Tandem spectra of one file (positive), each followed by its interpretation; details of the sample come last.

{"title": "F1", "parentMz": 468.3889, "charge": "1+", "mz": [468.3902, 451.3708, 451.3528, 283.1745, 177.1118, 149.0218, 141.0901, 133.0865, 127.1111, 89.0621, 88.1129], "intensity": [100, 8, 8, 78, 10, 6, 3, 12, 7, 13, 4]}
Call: C24H54NO7+; most likely C24H50O7 as [M+NH4]+. No structure assigned. Class: Organooxygen compounds. Eluted at 1.4 min.
Structure candidates for C24H50O7 [M+NH4]+, most likely first: Hexaethylene glycol monododecyl ether, CCCCCCCCCCCCOCCOCCOCCOCCOCCOCCO 0.28; CCCCCCCCCCC(C)OCCOCCOCCOCCOCCOCCO (in silico) 0.04; CCCCCCCC(CCCC)OCCOCCOCCOCCOCCOCCO 0.03; not listed 0.65
Peak formulas, by exact mass: 127.1111 C8H15O+; 283.1745 C12H27O7+; 468.3902 C24H54NO7+ (precursor)

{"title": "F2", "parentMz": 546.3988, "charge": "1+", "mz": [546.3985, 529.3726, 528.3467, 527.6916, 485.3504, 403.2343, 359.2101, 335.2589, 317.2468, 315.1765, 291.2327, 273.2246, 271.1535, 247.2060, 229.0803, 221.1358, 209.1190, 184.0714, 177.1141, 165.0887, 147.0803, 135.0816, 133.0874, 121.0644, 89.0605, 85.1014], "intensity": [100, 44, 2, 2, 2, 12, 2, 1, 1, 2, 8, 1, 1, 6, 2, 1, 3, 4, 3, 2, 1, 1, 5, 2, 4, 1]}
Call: C29H56NO8+; most likely C29H52O8 as [M+NH4]+. No structure assigned. Class: Benzene and substituted derivatives. Eluted at 1.6 min.
Structure candidates for C29H52O8 [M+NH4]+, most likely first: CCCCCCC(C)(C)c1ccc(OCCOCCOCCOCCOCCOCCOCCO)cc1 0.31; CCCCCCCCCc1ccc(OCCOCCOCCOCCOCCOCCOCCO)cc1 0.15; CCC(C)CCC(CC)c1ccc(OCCOCCOCCOCCOCCOCCOCCO)cc1 0.05; CC(C)CCCCCCc1ccc(OCCOCCOCCOCCOCCOCCOCCO)cc1 0.04; not listed 0.45
Peak formulas, by exact mass: 121.0644 C8H9O+; 247.2060 C17H27O+; 291.2327 C19H31O2+; 403.2343 C20H35O8+; 529.3726 C29H53O8+ (NH3 lost); 546.3985 C29H56NO8+ (precursor)

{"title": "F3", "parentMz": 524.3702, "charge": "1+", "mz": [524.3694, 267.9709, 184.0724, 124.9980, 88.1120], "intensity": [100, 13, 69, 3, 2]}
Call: The ion is C26H55NO7P+. Class: Glycerophospholipids. Eluted at 2.3 min.
Peak formulas, by exact mass: 184.0724 C5H15NO4P+; 524.3694 C26H55NO7P+ (precursor)

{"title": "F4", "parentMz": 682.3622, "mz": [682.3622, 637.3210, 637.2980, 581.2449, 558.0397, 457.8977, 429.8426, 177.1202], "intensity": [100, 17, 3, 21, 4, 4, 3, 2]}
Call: Unassigned. Eluted at 2.7 min.

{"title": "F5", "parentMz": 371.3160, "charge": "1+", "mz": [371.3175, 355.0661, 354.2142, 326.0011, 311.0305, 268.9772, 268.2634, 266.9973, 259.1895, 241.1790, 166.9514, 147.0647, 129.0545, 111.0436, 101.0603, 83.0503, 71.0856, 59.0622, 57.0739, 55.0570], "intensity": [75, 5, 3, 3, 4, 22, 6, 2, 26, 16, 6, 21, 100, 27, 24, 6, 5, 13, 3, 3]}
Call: C22H43O4+; most likely C22H42O4 as [M+H]+. No structure assigned. Class: Fatty Acyls. Eluted at 3.6 min.
Structure candidates for C22H42O4 [M+H]+, most likely first: Di(2-ethylhexyl) adipate, CCCCC(CC)COC(=O)CCCCC(=O)OCC(CC)CCCC 0.30; Dioctyl adipate, CCCCCCCCOC(=O)CCCCC(=O)OCCCCCCCC 0.12; bis(6-methylheptyl) hexanedioate, CC(C)CCCCCOC(=O)CCCCC(=O)OCCCCCC(C)C 0.04; not listed 0.54
Peak formulas, by exact mass: 71.0856 C5H11+; 101.0603 C5H9O2+; 111.0436 C6H7O2+; 129.0545 C6H9O3+; 147.0647 C6H11O4+; 241.1790 C14H25O3+; 259.1895 C14H27O4+; 371.3175 C22H43O4+ (precursor)

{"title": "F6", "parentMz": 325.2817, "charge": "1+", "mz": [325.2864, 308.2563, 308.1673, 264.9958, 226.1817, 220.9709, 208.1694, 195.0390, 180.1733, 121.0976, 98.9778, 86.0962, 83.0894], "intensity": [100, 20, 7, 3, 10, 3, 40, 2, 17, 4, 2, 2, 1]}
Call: The ion is C19H37N2O2+. Eluted at 4.5 min.
Peak formulas, by exact mass: 86.0962 C5H12N+; 121.0976 C4H13N2O2+; 180.1733 C12H22N+; 208.1694 C13H22NO+; 308.2563 C19H34NO2+ (NH3 lost); 325.2864 C19H37N2O2+ (precursor)

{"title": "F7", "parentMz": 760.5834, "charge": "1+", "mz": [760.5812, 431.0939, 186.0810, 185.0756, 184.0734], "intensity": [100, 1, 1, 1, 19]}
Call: C42H83NO8P+; most likely C42H82NO8P as [M+H]+. No structure assigned. Class: Glycerophospholipids. Eluted at 4.6 min.
Peak formulas, by exact mass: 184.0734 C5H15NO4P+; 760.5812 C42H83NO8P+ (precursor)

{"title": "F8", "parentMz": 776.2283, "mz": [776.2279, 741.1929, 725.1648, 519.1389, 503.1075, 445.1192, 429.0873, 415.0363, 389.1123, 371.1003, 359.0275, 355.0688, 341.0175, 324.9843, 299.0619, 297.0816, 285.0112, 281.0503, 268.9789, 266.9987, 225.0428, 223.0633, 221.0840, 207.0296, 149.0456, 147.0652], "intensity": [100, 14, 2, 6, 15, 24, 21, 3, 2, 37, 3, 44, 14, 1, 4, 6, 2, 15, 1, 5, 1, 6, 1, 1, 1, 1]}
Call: Not annotated. Eluted at 5.5 min.

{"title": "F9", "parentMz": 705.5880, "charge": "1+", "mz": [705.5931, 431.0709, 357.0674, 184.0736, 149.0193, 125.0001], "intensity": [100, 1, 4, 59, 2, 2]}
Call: Fragments are those of a sphingomyelin. Mass fits SM 34:0;O2, C39H81N2O6P, as [M+H]+. Eluted at 6.1 min.
Peak formulas, by exact mass: 184.0736 C5H15NO4P+; 705.5931 C39H82N2O6P+ (precursor)

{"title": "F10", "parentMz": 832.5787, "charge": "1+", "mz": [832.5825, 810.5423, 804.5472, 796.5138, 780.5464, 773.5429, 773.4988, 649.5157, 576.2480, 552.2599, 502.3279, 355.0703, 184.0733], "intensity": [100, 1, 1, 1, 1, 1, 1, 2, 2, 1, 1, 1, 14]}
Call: PC 40:7, C48H82NO8P, [M+H]+; phosphatidylcholine by its class-specific fragments. Only the total of carbons and double bonds is known. Eluted at 6.3 min.
Peak formulas, by exact mass: 184.0733 C5H15NO4P+; 502.3279 C26H49NO6P+; 773.5429 C46H78O7P+ (C2H5NO lost); 804.5472 C46H79NO8P+ (C2H4 lost); 832.5825 C48H83NO8P+ (precursor)

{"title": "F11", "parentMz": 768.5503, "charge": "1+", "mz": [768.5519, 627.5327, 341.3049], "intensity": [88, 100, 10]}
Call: The ion is C43H79NO8P+. Class: Glycerophospholipids. Eluted at 7.0 min.
Peak formulas, by exact mass: 341.3049 C21H41O3+; 627.5327 C41H71O4+; 768.5519 C43H79NO8P+ (precursor)

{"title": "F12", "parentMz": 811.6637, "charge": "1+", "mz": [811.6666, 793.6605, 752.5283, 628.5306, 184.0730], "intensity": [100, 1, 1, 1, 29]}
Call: [M+H]+ of SM 42:3;O2, C47H91N2O6P. Eluted at 7.3 min.
Peak formulas, by exact mass: 184.0730 C5H15NO4P+; 793.6605 C47H90N2O5P+ (H2O lost); 811.6666 C47H92N2O6P+ (precursor)

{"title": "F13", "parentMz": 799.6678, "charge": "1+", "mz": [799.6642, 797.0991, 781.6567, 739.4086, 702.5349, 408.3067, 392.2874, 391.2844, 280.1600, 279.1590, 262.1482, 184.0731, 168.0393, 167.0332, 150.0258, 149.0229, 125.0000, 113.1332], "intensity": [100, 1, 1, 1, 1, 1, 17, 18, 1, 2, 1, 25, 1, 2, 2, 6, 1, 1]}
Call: sphingomyelin; SM 41:2;O2; C46H91N2O6P; [M+H]+. Eluted at 7.5 min.
Peak formulas, by exact mass: 149.0229 C8H5O3+; 184.0731 C5H15NO4P+; 781.6567 C46H90N2O5P+ (H2O lost); 799.6642 C46H92N2O6P+ (precursor)

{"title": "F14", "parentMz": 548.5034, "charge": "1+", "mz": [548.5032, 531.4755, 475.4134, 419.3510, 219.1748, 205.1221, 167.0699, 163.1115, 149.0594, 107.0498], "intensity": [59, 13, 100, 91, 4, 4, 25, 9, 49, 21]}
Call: The ion is C35H66NO3+. Class: Fatty Acyls. Eluted at 8.2 min.
Peak formulas, by exact mass: 107.0498 C7H7O+; 149.0594 C9H9O2+; 163.1115 C11H15O+; 167.0699 C9H11O3+; 205.1221 C13H17O2+; 419.3510 C27H47O3+; 475.4134 C31H55O3+ (C4H11N lost); 531.4755 C35H63O3+ (NH3 lost); 548.5032 C35H66NO3+ (precursor)

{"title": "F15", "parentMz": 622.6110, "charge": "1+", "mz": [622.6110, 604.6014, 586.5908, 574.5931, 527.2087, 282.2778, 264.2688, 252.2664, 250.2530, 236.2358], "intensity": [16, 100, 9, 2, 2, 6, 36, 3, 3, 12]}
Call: Level 3: Cer 40:1;O2 | C40H79NO3 | [M+H]+. Eluted at 8.6 min.
Peak formulas, by exact mass: 236.2358 C16H30N+; 264.2688 C18H34N+; 282.2778 C18H36NO+; 586.5908 C40H76NO+ (2 H2O lost); 604.6014 C40H78NO2+ (H2O lost); 622.6110 C40H80NO3+ (precursor)

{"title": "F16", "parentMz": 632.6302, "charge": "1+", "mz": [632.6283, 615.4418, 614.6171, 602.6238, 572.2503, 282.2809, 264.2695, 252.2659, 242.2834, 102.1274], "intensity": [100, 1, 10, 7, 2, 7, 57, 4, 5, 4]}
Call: Head-group and chain ions give ceramide: Cer 18:1;O2/24:0, C42H83NO3, [M+H-H2O]+. Eluted at 8.9 min.
Peak formulas, by exact mass: 102.1274 C6H16N+; 242.2834 C16H36N+; 264.2695 C18H34N+; 602.6238 C41H80NO+ (CH2O lost); 632.6283 C42H82NO2+ (precursor)

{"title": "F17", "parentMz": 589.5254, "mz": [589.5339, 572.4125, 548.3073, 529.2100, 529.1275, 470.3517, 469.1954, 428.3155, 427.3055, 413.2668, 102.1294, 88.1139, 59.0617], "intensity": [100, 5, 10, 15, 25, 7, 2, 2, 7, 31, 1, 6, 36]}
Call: No annotation. Eluted at 9.5 min.

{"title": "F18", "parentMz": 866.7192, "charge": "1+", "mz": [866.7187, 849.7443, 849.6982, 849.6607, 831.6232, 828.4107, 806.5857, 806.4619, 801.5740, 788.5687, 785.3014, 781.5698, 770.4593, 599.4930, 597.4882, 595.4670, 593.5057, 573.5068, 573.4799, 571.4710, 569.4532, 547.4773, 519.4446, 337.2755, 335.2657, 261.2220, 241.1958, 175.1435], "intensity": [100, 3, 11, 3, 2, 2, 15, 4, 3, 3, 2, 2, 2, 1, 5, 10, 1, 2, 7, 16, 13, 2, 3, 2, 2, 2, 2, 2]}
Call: The ion is C55H96NO6+. Class: Glycerolipids. Eluted at 9.7 min.
Peak formulas, by exact mass: 241.1958 C18H25+; 261.2220 C18H29O+; 569.4532 C37H61O4+; 571.4710 C37H63O4+; 573.5068 C34H69O6+; 595.4670 C39H63O4+; 597.4882 C39H65O4+; 849.6982 C55H93O6+ (NH3 lost); 866.7187 C55H96NO6+ (precursor)

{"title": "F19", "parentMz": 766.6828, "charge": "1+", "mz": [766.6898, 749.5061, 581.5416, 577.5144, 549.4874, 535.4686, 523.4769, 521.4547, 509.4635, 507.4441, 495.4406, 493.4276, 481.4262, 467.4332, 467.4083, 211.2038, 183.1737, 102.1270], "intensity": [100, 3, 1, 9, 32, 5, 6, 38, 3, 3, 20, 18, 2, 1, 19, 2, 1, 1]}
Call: C47H92NO6+; most likely C47H88O6 as [M+NH4]+. No structure assigned. Class: Glycerolipids. Eluted at 9.8 min.
Peak formulas, by exact mass: 211.2038 C14H27O+; 467.4083 C29H55O4+; 481.4262 C30H57O4+; 493.4276 C31H57O4+; 495.4406 C31H59O4+; 521.4547 C33H61O4+; 535.4686 C34H63O4+; 549.4874 C35H65O4+; 577.5144 C37H69O4+; 766.6898 C47H92NO6+ (precursor)

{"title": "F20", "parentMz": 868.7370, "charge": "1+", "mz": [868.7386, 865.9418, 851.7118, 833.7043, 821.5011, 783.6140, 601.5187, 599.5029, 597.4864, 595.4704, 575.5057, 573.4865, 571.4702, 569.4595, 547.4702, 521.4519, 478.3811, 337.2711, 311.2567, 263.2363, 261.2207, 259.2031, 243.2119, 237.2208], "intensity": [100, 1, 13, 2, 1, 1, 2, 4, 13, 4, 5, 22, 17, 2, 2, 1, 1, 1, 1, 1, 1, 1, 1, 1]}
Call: The ion is C55H98NO6+. Class: Glycerolipids. Eluted at 9.9 min.
Peak formulas, by exact mass: 261.2207 C18H29O+; 311.2567 C19H35O3+; 337.2711 C21H37O3+; 547.4702 C35H63O4+; 569.4595 C37H61O4+; 571.4702 C37H63O4+; 573.4865 C37H65O4+; 595.4704 C39H63O4+; 597.4864 C39H65O4+; 599.5029 C39H67O4+; 601.5187 C39H69O4+; 833.7043 C55H93O5+ (H2O + NH3 lost); 851.7118 C55H95O6+ (NH3 lost); 868.7386 C55H98NO6+ (precursor)

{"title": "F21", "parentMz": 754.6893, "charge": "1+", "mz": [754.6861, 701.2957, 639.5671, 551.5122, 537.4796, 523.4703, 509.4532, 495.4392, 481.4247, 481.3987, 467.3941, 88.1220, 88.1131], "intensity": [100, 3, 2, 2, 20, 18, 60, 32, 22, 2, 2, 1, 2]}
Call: [M+NH4]+ of TG 43:0, C46H88O6 (rule-based lipid annotation). Eluted at 9.9 min.
Peak formulas, by exact mass: 481.4247 C30H57O4+; 495.4392 C31H59O4+; 509.4532 C32H61O4+; 523.4703 C33H63O4+; 754.6861 C46H92NO6+ (precursor)

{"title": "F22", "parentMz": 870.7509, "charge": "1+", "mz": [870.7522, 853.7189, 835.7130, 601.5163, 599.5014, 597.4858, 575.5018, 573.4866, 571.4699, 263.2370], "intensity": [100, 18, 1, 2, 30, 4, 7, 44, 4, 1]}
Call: The ion is C55H100NO6+. Class: Glycerolipids. Eluted at 10.0 min.
Peak formulas, by exact mass: 571.4699 C37H63O4+; 573.4866 C37H65O4+; 575.5018 C37H67O4+; 597.4858 C39H65O4+; 599.5014 C39H67O4+; 870.7522 C55H100NO6+ (precursor)

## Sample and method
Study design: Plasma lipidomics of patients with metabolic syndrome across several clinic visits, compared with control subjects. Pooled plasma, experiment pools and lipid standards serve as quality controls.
Run type: pooled QC
Dataset: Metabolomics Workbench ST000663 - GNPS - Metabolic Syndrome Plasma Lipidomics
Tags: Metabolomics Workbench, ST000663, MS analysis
